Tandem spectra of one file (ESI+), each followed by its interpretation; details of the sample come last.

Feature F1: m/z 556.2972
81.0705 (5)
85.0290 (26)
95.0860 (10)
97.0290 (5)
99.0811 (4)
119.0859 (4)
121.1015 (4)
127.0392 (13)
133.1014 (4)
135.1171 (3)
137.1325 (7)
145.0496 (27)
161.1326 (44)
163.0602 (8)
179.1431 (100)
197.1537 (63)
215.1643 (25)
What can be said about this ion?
Ion C24H46NO13+, likely [M+NH4]+ of C24H42O13; structure open. Class: Fatty Acyls. Observed at 5.0 min.
Peaks: m/z 81.0705 C6H9+ | m/z 85.0290 C4H5O2+ | m/z 95.0860 C7H11+ | m/z 97.0290 C5H5O2+ | m/z 99.0811 C6H11O+ | m/z 127.0392 C6H7O3+ | m/z 133.1014 C10H13+ | m/z 137.1325 C10H17+ | m/z 145.0496 C6H9O4+ | m/z 161.1326 C12H17+ | m/z 163.0602 C6H11O5+ | m/z 179.1431 C12H19O+ | m/z 197.1537 C12H21O2+ | m/z 215.1643 C12H23O3+

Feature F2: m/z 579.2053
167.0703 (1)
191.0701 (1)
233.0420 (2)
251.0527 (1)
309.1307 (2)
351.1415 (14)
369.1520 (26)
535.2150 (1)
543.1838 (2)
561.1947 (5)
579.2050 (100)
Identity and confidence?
Ion C26H36NaO13+, likely [M+Na]+ of C26H36O13; structure open. Observed at 5.0 min.
Peaks: m/z 233.0420 C10H10NaO5+ | m/z 251.0527 C10H12NaO6+ | m/z 309.1307 C14H22NaO6+ | m/z 351.1415 C16H24NaO7+ | m/z 369.1520 C16H26NaO8+ | m/z 561.1947 C26H34NaO12+ (loss of H2O) | m/z 579.2050 C26H36NaO13+ (precursor)

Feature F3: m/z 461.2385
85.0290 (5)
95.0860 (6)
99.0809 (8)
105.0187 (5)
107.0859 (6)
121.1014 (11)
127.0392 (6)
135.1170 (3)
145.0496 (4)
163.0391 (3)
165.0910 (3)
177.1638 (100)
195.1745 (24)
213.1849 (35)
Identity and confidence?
Ion formula C22H37O10+; adduct and structure open. Observed at 5.0 min.
Peaks: m/z 85.0290 C4H5O2+ | m/z 95.0860 C7H11+ | m/z 99.0809 C6H11O+ | m/z 105.0187 C3H5O4+ | m/z 107.0859 C8H11+ | m/z 121.1014 C9H13+ | m/z 127.0392 C6H7O3+ | m/z 177.1638 C13H21+ | m/z 195.1745 C13H23O+ | m/z 213.1849 C13H25O2+

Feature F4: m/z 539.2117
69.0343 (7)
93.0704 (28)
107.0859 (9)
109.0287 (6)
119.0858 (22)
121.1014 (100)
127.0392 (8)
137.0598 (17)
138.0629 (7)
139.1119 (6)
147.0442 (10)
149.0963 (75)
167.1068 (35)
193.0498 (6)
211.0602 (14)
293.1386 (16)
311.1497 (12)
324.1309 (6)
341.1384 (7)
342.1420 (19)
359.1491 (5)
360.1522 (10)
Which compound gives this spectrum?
Ion formula C26H35O12+; adduct and structure open. Observed at 5.0 min.
Peaks: m/z 69.0343 C4H5O+ | m/z 93.0704 C7H9+ | m/z 107.0859 C8H11+ | m/z 109.0287 C6H5O2+ | m/z 119.0858 C9H11+ | m/z 121.1014 C9H13+ | m/z 127.0392 C6H7O3+ | m/z 137.0598 C8H9O2+ | m/z 139.1119 C9H15O+ | m/z 147.0442 C9H7O2+ | m/z 149.0963 C10H13O+ | m/z 167.1068 C10H15O2+ | m/z 193.0498 C10H9O4+ | m/z 211.0602 C10H11O5+ | m/z 293.1386 C16H21O5+ | m/z 311.1497 C16H23O6+ | m/z 341.1384 C20H21O5+ (loss of C6H14O7) | m/z 359.1491 C20H23O6+ (loss of C6H12O6)

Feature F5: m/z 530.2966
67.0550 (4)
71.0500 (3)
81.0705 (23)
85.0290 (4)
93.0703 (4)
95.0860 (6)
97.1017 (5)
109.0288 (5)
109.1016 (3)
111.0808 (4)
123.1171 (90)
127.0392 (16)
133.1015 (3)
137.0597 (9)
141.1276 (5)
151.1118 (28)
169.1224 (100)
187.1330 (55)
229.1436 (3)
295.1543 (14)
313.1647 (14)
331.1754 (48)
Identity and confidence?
Ion C26H44NO10+, likely [M+NH4]+ of C26H40O10; structure open. Class: Saccharolipids. Observed at 5.0 min.
Peaks: m/z 67.0550 C5H7+ | m/z 81.0705 C6H9+ | m/z 85.0290 C4H5O2+ | m/z 93.0703 C7H9+ | m/z 95.0860 C7H11+ | m/z 97.1017 C7H13+ | m/z 109.0288 C6H5O2+ | m/z 123.1171 C9H15+ | m/z 127.0392 C6H7O3+ | m/z 137.0597 C8H9O2+ | m/z 141.1276 C9H17O+ | m/z 151.1118 C10H15O+ | m/z 169.1224 C10H17O2+ | m/z 187.1330 C10H19O3+ | m/z 295.1543 C16H23O5+ | m/z 313.1647 C16H25O6+ | m/z 331.1754 C16H27O7+ (loss of C10H17NO3)

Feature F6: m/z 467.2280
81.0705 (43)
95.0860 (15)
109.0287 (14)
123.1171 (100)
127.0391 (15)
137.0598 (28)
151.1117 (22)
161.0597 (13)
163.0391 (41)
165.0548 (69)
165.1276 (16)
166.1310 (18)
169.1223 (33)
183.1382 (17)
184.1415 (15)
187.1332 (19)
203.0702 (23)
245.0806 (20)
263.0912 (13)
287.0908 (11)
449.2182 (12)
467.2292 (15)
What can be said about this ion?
Ion formula C24H35O9+; adduct and structure open. Observed at 5.0 min.
Peaks: m/z 81.0705 C6H9+ | m/z 95.0860 C7H11+ | m/z 109.0287 C6H5O2+ | m/z 123.1171 C9H15+ | m/z 127.0391 C6H7O3+ | m/z 137.0598 C8H9O2+ | m/z 151.1117 C10H15O+ | m/z 161.0597 C10H9O2+ | m/z 163.0391 C9H7O3+ | m/z 165.0548 C9H9O3+ | m/z 165.1276 C11H17O+ | m/z 169.1223 C10H17O2+ | m/z 183.1382 C11H19O2+ | m/z 187.1332 C10H19O3+ | m/z 203.0702 C12H11O3+ | m/z 263.0912 C14H15O5+ | m/z 449.2182 C24H33O8+ (loss of H2O) | m/z 467.2292 C24H35O9+ (precursor)

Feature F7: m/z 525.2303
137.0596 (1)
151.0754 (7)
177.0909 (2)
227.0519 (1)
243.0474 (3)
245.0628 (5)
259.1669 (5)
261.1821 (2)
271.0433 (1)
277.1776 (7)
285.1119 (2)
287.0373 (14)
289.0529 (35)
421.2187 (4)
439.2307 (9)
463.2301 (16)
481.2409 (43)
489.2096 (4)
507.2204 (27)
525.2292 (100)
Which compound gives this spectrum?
Ion C24H38NaO11+, likely [M+Na]+ of C24H38O11; structure open. Observed at 5.0 min.
Peaks: m/z 151.0754 C9H11O2+ | m/z 243.0474 C8H12NaO7+ | m/z 259.1669 C15H24NaO2+ | m/z 277.1776 C15H26NaO3+ | m/z 285.1119 C17H17O4+ | m/z 287.0373 C9H12NaO9+ | m/z 289.0529 C9H14NaO9+ | m/z 439.2307 C21H36NaO8+ (loss of C3H2O3) | m/z 463.2301 C23H36NaO8+ (loss of CH2O3) | m/z 481.2409 C23H38NaO9+ (loss of CO2) | m/z 507.2204 C24H36NaO10+ (loss of H2O) | m/z 525.2292 C24H38NaO11+ (precursor)

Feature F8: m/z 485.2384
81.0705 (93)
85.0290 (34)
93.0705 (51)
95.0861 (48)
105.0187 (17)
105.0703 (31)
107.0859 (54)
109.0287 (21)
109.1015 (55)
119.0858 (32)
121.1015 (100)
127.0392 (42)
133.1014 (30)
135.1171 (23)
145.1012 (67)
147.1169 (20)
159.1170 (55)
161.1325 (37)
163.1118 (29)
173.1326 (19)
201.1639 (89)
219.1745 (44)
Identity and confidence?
Ion formula C24H37O10+; adduct and structure open. Observed at 5.1 min.
Peaks: m/z 81.0705 C6H9+ | m/z 85.0290 C4H5O2+ | m/z 93.0705 C7H9+ | m/z 95.0861 C7H11+ | m/z 105.0187 C3H5O4+ | m/z 105.0703 C8H9+ | m/z 107.0859 C8H11+ | m/z 109.0287 C6H5O2+ | m/z 109.1015 C8H13+ | m/z 119.0858 C9H11+ | m/z 121.1015 C9H13+ | m/z 127.0392 C6H7O3+ | m/z 133.1014 C10H13+ | m/z 135.1171 C10H15+ | m/z 145.1012 C11H13+ | m/z 147.1169 C11H15+ | m/z 159.1170 C12H15+ | m/z 161.1325 C12H17+ | m/z 163.1118 C11H15O+ | m/z 173.1326 C13H17+ | m/z 201.1639 C15H21+ | m/z 219.1745 C15H23O+

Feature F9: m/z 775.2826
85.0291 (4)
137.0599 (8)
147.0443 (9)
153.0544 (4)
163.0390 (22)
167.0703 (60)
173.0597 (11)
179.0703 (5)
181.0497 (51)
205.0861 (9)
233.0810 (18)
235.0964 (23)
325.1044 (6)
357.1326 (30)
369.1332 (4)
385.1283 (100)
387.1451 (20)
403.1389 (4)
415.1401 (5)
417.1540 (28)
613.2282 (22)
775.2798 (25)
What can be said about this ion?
Ion formula C38H47O17+; adduct and structure open. Class: Lignan glycosides. Observed at 5.1 min.
Peaks: m/z 137.0599 C8H9O2+ | m/z 147.0443 C9H7O2+ | m/z 153.0544 C8H9O3+ | m/z 163.0390 C9H7O3+ | m/z 167.0703 C9H11O3+ | m/z 173.0597 C11H9O2+ | m/z 179.0703 C10H11O3+ | m/z 181.0497 C9H9O4+ | m/z 205.0861 C12H13O3+ | m/z 233.0810 C13H13O4+ | m/z 235.0964 C13H15O4+ | m/z 385.1283 C21H21O7+ | m/z 387.1451 C21H23O7+ | m/z 403.1389 C21H23O8+ | m/z 415.1401 C22H23O8+ | m/z 613.2282 C32H37O12+ (loss of C6H10O5) | m/z 775.2798 C38H47O17+ (precursor)

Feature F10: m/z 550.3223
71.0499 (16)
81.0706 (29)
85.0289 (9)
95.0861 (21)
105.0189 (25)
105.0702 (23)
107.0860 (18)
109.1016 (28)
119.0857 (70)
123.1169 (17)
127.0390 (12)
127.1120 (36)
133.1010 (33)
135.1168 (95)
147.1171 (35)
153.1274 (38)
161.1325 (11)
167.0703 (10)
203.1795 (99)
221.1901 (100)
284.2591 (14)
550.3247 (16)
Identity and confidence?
Ion C26H48NO11+, likely [M+NH4]+ of C26H44O11; structure open. Observed at 5.1 min.
Peaks: m/z 71.0499 C4H7O+ | m/z 81.0706 C6H9+ | m/z 85.0289 C4H5O2+ | m/z 95.0861 C7H11+ | m/z 105.0189 C3H5O4+ | m/z 105.0702 C8H9+ | m/z 107.0860 C8H11+ | m/z 109.1016 C8H13+ | m/z 119.0857 C9H11+ | m/z 123.1169 C9H15+ | m/z 127.0390 C6H7O3+ | m/z 127.1120 C8H15O+ | m/z 133.1010 C10H13+ | m/z 135.1168 C10H15+ | m/z 147.1171 C11H15+ | m/z 153.1274 C10H17O+ | m/z 161.1325 C12H17+ | m/z 167.0703 C9H11O3+ | m/z 203.1795 C15H23+ | m/z 221.1901 C15H25O+ | m/z 284.2591 C17H34NO2+ | m/z 550.3247 C26H48NO11+ (precursor)

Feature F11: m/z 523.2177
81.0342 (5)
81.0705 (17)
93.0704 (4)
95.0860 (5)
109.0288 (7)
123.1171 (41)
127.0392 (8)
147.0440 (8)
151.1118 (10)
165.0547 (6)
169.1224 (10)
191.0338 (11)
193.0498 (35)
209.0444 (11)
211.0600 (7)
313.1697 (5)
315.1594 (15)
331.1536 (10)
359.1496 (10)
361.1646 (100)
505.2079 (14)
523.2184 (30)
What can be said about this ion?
Ion formula C26H35O11+; adduct and structure open. Observed at 5.1 min.
Peaks: m/z 81.0342 C5H5O+ | m/z 81.0705 C6H9+ | m/z 93.0704 C7H9+ | m/z 95.0860 C7H11+ | m/z 109.0288 C6H5O2+ | m/z 123.1171 C9H15+ | m/z 127.0392 C6H7O3+ | m/z 147.0440 C9H7O2+ | m/z 151.1118 C10H15O+ | m/z 165.0547 C9H9O3+ | m/z 169.1224 C10H17O2+ | m/z 191.0338 C10H7O4+ | m/z 193.0498 C10H9O4+ | m/z 209.0444 C10H9O5+ | m/z 211.0600 C10H11O5+ | m/z 315.1594 C19H23O4+ | m/z 359.1496 C20H23O6+ (loss of C6H12O5) | m/z 361.1646 C20H25O6+ (loss of C6H10O5) | m/z 505.2079 C26H33O10+ (loss of H2O) | m/z 523.2184 C26H35O11+ (precursor)

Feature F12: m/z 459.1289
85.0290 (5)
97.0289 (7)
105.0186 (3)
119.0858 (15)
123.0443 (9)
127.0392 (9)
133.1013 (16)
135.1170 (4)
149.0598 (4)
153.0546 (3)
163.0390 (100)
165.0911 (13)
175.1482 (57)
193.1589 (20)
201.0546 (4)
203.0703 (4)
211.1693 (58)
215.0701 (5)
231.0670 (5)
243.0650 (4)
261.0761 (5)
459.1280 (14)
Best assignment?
Ion formula probably C23H23O10+. Observed at 5.2 min.
Peaks: m/z 85.0290 C4H5O2+ | m/z 97.0289 C5H5O2+ | m/z 119.0858 C9H11+ | m/z 123.0443 C7H7O2+ | m/z 127.0392 C6H7O3+ | m/z 133.1013 C10H13+ | m/z 163.0390 C9H7O3+ | m/z 165.0911 C10H13O2+ | m/z 201.0546 C12H9O3+ | m/z 215.0701 C13H11O3+ | m/z 261.0761 C14H13O5+ (loss of C9H10O5) | m/z 459.1280 C23H23O10+ (precursor)

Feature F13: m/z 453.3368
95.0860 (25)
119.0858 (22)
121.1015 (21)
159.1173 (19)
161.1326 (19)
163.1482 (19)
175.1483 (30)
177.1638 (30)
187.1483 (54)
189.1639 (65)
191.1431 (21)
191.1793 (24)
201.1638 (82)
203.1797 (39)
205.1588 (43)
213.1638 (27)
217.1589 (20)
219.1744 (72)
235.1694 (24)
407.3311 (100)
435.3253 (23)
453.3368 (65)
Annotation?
Ion formula C30H45O3+; adduct and structure open. Class: Prenol lipids. Observed at 5.2 min.
Peaks: m/z 95.0860 C7H11+ | m/z 119.0858 C9H11+ | m/z 121.1015 C9H13+ | m/z 159.1173 C12H15+ | m/z 161.1326 C12H17+ | m/z 163.1482 C12H19+ | m/z 175.1483 C13H19+ | m/z 177.1638 C13H21+ | m/z 187.1483 C14H19+ | m/z 189.1639 C14H21+ | m/z 191.1431 C13H19O+ | m/z 191.1793 C14H23+ | m/z 201.1638 C15H21+ | m/z 203.1797 C15H23+ | m/z 205.1588 C14H21O+ | m/z 213.1638 C16H21+ | m/z 217.1589 C15H21O+ | m/z 219.1744 C15H23O+ | m/z 235.1694 C15H23O2+ | m/z 407.3311 C29H43O+ (loss of CH2O2) | m/z 453.3368 C30H45O3+ (precursor)

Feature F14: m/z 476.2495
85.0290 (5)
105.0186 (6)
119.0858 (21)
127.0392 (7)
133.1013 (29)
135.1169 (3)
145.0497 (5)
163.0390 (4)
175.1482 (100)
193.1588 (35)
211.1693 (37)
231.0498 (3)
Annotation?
Ion C22H38NO10+, likely [M+NH4]+ of C22H34O10; structure open. Observed at 5.2 min.
Ranked candidates for C22H34O10 [M+NH4]+: 38% CC1=CC(=O)CC(C)(C)C1CCC(C)OC1OC(COC(=O)CC(=O)O)C(O)C(O)C1O | 4% CC(=O)CCC1=C(C)CC(OC2OC(COC(=O)CC(=O)O)C(O)C(O)C2O)CC1(C)C (in silico) | 58% other
Peaks: m/z 85.0290 C4H5O2+ | m/z 105.0186 C3H5O4+ | m/z 119.0858 C9H11+ | m/z 127.0392 C6H7O3+ | m/z 133.1013 C10H13+ | m/z 145.0497 C6H9O4+ | m/z 175.1482 C13H19+ | m/z 193.1588 C13H21O+ | m/z 211.1693 C13H23O2+

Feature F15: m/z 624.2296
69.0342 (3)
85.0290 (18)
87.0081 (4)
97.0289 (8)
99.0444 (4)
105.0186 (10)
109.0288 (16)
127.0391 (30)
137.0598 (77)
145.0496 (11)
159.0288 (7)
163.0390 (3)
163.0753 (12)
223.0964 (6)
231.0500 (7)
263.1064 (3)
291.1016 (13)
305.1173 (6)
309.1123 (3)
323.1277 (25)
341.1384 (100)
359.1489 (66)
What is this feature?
Ion C29H38NO14+, likely [M+NH4]+ of C29H34O14; structure open. Class: Lignan glycosides. Observed at 5.3 min.
Peaks: m/z 85.0290 C4H5O2+ | m/z 97.0289 C5H5O2+ | m/z 99.0444 C5H7O2+ | m/z 105.0186 C3H5O4+ | m/z 109.0288 C6H5O2+ | m/z 127.0391 C6H7O3+ | m/z 137.0598 C8H9O2+ | m/z 145.0496 C6H9O4+ | m/z 159.0288 C6H7O5+ | m/z 163.0753 C10H11O2+ | m/z 223.0964 C12H15O4+ | m/z 231.0500 C9H11O7+ | m/z 291.1016 C19H15O3+ | m/z 305.1173 C20H17O3+ | m/z 323.1277 C20H19O4+ | m/z 341.1384 C20H21O5+ | m/z 359.1489 C20H23O6+

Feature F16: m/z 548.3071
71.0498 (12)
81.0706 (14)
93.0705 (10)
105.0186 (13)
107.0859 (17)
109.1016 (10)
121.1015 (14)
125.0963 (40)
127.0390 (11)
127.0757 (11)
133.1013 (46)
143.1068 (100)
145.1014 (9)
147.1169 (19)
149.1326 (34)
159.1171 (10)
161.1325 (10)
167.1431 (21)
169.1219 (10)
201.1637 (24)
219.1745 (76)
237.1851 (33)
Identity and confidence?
Ion C26H46NO11+, likely [M+NH4]+ of C26H42O11; structure open. Observed at 5.3 min.
Peaks: m/z 71.0498 C4H7O+ | m/z 81.0706 C6H9+ | m/z 93.0705 C7H9+ | m/z 105.0186 C3H5O4+ | m/z 107.0859 C8H11+ | m/z 109.1016 C8H13+ | m/z 121.1015 C9H13+ | m/z 125.0963 C8H13O+ | m/z 127.0390 C6H7O3+ | m/z 127.0757 C7H11O2+ | m/z 133.1013 C10H13+ | m/z 143.1068 C8H15O2+ | m/z 145.1014 C11H13+ | m/z 147.1169 C11H15+ | m/z 149.1326 C11H17+ | m/z 159.1171 C12H15+ | m/z 161.1325 C12H17+ | m/z 167.1431 C11H19O+ | m/z 169.1219 C10H17O2+ | m/z 201.1637 C15H21+ | m/z 219.1745 C15H23O+ | m/z 237.1851 C15H25O2+

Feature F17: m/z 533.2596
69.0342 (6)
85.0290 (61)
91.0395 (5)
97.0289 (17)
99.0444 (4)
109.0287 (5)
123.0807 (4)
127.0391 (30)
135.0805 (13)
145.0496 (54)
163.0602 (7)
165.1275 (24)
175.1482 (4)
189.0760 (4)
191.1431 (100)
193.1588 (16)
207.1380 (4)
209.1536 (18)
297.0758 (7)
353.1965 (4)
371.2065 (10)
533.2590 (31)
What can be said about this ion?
Ion formula C25H41O12+; adduct and structure open. Observed at 5.3 min.
Peaks: m/z 69.0342 C4H5O+ | m/z 85.0290 C4H5O2+ | m/z 91.0395 C3H7O3+ | m/z 97.0289 C5H5O2+ | m/z 109.0287 C6H5O2+ | m/z 127.0391 C6H7O3+ | m/z 135.0805 C9H11O+ | m/z 145.0496 C6H9O4+ | m/z 163.0602 C6H11O5+ | m/z 165.1275 C11H17O+ | m/z 175.1482 C13H19+ | m/z 191.1431 C13H19O+ | m/z 193.1588 C13H21O+ | m/z 207.1380 C13H19O2+ | m/z 209.1536 C13H21O2+ | m/z 371.2065 C19H31O7+ (loss of C6H10O5) | m/z 533.2590 C25H41O12+ (precursor)

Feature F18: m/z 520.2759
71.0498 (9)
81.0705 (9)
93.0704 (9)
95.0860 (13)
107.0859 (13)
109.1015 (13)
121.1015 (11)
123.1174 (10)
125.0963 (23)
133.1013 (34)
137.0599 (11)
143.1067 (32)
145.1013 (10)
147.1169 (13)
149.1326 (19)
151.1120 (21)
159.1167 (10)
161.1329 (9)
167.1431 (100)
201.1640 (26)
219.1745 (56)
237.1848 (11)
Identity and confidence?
Ion C24H42NO11+, likely [M+NH4]+ of C24H38O11; structure open. Observed at 5.4 min.
Peaks: m/z 71.0498 C4H7O+ | m/z 81.0705 C6H9+ | m/z 93.0704 C7H9+ | m/z 95.0860 C7H11+ | m/z 107.0859 C8H11+ | m/z 109.1015 C8H13+ | m/z 121.1015 C9H13+ | m/z 123.1174 C9H15+ | m/z 125.0963 C8H13O+ | m/z 133.1013 C10H13+ | m/z 137.0599 C8H9O2+ | m/z 143.1067 C8H15O2+ | m/z 145.1013 C11H13+ | m/z 147.1169 C11H15+ | m/z 149.1326 C11H17+ | m/z 151.1120 C10H15O+ | m/z 159.1167 C12H15+ | m/z 161.1329 C12H17+ | m/z 167.1431 C11H19O+ | m/z 201.1640 C15H21+ | m/z 219.1745 C15H23O+ | m/z 237.1848 C15H25O2+

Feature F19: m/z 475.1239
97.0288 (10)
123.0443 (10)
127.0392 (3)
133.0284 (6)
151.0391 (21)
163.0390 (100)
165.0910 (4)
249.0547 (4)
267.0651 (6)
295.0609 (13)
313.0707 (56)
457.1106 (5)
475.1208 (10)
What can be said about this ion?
Ion formula probably C23H23O11+. Observed at 5.4 min.
Peaks: m/z 97.0288 C5H5O2+ | m/z 123.0443 C7H7O2+ | m/z 133.0284 C8H5O2+ | m/z 151.0391 C8H7O3+ | m/z 163.0390 C9H7O3+ | m/z 267.0651 C16H11O4+ | m/z 295.0609 C17H11O5+ (loss of C6H12O6) | m/z 313.0707 C17H13O6+ (loss of C6H10O5) | m/z 475.1208 C23H23O11+ (precursor)

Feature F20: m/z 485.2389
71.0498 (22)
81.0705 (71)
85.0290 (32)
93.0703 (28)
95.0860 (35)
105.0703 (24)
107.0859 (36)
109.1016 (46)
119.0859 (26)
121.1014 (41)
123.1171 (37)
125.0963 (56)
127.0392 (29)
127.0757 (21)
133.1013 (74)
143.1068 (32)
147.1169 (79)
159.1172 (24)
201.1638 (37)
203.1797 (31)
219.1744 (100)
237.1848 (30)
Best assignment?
Ion formula C24H37O10+; adduct and structure open. Observed at 5.4 min.
Peaks: m/z 71.0498 C4H7O+ | m/z 81.0705 C6H9+ | m/z 85.0290 C4H5O2+ | m/z 93.0703 C7H9+ | m/z 95.0860 C7H11+ | m/z 105.0703 C8H9+ | m/z 107.0859 C8H11+ | m/z 109.1016 C8H13+ | m/z 119.0859 C9H11+ | m/z 121.1014 C9H13+ | m/z 123.1171 C9H15+ | m/z 125.0963 C8H13O+ | m/z 127.0392 C6H7O3+ | m/z 127.0757 C7H11O2+ | m/z 133.1013 C10H13+ | m/z 143.1068 C8H15O2+ | m/z 147.1169 C11H15+ | m/z 159.1172 C12H15+ | m/z 201.1638 C15H21+ | m/z 203.1797 C15H23+ | m/z 219.1744 C15H23O+ | m/z 237.1848 C15H25O2+

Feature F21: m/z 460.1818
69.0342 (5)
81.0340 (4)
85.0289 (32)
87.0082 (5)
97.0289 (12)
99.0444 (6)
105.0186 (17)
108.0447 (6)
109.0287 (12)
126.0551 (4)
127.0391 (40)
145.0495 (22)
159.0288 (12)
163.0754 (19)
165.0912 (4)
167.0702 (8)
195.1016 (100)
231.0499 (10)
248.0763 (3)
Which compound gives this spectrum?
Ion C20H30NO11+, likely [M+NH4]+ of C20H26O11; structure open. Observed at 5.5 min.
Ranked candidates for C20H26O11 [M+NH4]+: 11% C=CCc1cc(OC)c(OC2OC(COC(=O)CC(=O)O)C(O)C(O)C2O)c(OC)c1 (in silico) | 89% other
Peaks: m/z 69.0342 C4H5O+ | m/z 85.0289 C4H5O2+ | m/z 87.0082 C3H3O3+ | m/z 97.0289 C5H5O2+ | m/z 99.0444 C5H7O2+ | m/z 105.0186 C3H5O4+ | m/z 109.0287 C6H5O2+ | m/z 127.0391 C6H7O3+ | m/z 145.0495 C6H9O4+ | m/z 159.0288 C6H7O5+ | m/z 163.0754 C10H11O2+ | m/z 167.0702 C9H11O3+ | m/z 195.1016 C11H15O3+ | m/z 231.0499 C9H11O7+

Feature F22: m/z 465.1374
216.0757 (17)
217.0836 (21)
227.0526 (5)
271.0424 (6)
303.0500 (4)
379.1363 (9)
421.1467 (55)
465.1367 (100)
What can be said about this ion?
Ion C20H26NaO11+, likely [M+Na]+ of C20H26O11; structure open. Observed at 5.5 min.
Ranked candidates for C20H26O11 [M+Na]+: 18% CC=Cc1cc(OC)c(OC2OC(COC(=O)CC(=O)O)C(O)C(O)C2O)c(OC)c1 (in silico) | 82% other
Peaks: m/z 216.0757 C11H13NaO3+• | m/z 217.0836 C11H14NaO3+ | m/z 227.0526 C8H12NaO6+ | m/z 271.0424 C9H12NaO8+ (loss of C11H14O3) | m/z 379.1363 C17H24NaO8+ (loss of C3H2O3) | m/z 421.1467 C19H26NaO9+ (loss of CO2) | m/z 465.1367 C20H26NaO11+ (precursor)

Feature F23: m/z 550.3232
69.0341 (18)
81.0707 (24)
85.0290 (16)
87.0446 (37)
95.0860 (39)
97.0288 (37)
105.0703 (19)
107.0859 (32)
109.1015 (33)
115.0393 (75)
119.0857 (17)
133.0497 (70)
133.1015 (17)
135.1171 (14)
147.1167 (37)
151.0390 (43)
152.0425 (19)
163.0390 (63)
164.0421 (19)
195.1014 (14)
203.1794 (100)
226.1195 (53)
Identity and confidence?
Ion C26H48NO11+, likely [M+NH4]+ of C26H44O11; structure open. Class: Prenol lipids. Observed at 5.6 min.
Peaks: m/z 69.0341 C4H5O+ | m/z 81.0707 C6H9+ | m/z 85.0290 C4H5O2+ | m/z 87.0446 C4H7O2+ | m/z 95.0860 C7H11+ | m/z 97.0288 C5H5O2+ | m/z 105.0703 C8H9+ | m/z 107.0859 C8H11+ | m/z 109.1015 C8H13+ | m/z 115.0393 C5H7O3+ | m/z 119.0857 C9H11+ | m/z 133.0497 C5H9O4+ | m/z 133.1015 C10H13+ | m/z 135.1171 C10H15+ | m/z 147.1167 C11H15+ | m/z 151.0390 C8H7O3+ | m/z 163.0390 C9H7O3+ | m/z 195.1014 C11H15O3+ | m/z 203.1794 C15H23+

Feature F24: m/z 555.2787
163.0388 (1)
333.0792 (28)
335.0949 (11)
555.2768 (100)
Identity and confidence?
Ion C26H44NaO11+, likely [M+Na]+ of C26H44O11; structure open. Observed at 5.7 min.
Peaks: m/z 163.0388 C9H7O3+ | m/z 333.0792 C11H18NaO10+ | m/z 335.0949 C11H20NaO10+ | m/z 555.2768 C26H44NaO11+ (precursor)

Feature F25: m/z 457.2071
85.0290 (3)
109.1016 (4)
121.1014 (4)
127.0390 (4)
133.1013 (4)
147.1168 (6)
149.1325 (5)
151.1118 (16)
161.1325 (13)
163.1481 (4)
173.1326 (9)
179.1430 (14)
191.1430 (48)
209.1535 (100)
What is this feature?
Ion formula C22H33O10+; adduct and structure open. Observed at 5.7 min.
Peaks: m/z 109.1016 C8H13+ | m/z 127.0390 C6H7O3+ | m/z 133.1013 C10H13+ | m/z 147.1168 C11H15+ | m/z 149.1325 C11H17+ | m/z 151.1118 C10H15O+ | m/z 161.1325 C12H17+ | m/z 163.1481 C12H19+ | m/z 173.1326 C13H17+ | m/z 179.1430 C12H19O+ | m/z 191.1430 C13H19O+ | m/z 209.1535 C13H21O2+

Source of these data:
Organism: Forsythia
Acquired on: Orbitrap Fusion
Study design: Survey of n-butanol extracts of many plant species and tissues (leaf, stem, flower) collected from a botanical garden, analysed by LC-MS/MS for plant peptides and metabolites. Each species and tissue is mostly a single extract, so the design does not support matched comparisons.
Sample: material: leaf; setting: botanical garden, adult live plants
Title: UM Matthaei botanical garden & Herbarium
